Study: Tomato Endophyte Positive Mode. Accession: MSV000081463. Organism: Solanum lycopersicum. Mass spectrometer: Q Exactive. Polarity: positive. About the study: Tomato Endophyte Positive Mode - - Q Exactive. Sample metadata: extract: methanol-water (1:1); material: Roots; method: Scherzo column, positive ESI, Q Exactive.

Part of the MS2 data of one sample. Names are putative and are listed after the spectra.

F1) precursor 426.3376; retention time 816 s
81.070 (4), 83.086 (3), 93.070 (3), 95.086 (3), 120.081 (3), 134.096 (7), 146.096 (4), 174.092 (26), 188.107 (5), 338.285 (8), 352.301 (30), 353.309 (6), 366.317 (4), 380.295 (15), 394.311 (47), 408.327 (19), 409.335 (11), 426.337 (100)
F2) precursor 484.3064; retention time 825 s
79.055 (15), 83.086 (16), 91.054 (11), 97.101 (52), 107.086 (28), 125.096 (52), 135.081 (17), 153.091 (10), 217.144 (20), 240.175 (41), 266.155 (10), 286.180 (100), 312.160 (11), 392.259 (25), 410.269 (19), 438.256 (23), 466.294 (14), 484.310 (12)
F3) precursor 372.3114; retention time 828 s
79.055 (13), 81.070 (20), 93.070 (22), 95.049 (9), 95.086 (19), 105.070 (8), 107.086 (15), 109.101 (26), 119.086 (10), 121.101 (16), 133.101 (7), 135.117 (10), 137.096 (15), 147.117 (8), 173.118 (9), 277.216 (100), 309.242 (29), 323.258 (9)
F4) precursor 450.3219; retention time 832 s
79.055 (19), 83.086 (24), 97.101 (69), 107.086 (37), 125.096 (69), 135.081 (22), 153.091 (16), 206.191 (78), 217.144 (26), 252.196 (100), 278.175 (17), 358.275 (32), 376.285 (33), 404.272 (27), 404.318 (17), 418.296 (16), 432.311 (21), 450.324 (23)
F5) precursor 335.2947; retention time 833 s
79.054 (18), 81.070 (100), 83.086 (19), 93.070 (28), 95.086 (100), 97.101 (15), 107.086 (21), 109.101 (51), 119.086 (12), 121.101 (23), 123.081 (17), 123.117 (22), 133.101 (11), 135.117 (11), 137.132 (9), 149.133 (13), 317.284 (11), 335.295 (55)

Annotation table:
F1 (426.3376): Ion formula C28H44NO2+; adduct and structure open.
F2 (484.3064): Ion formula C29H42NO5+; adduct and structure open.
F3 (372.3114): Tentative composition C21H42NO4+. (p = 0.86)
F4 (450.3219): Ion formula C26H44NO5+; adduct and structure open.
F5 (335.2947): Ion formula C22H39O2+; adduct and structure open.
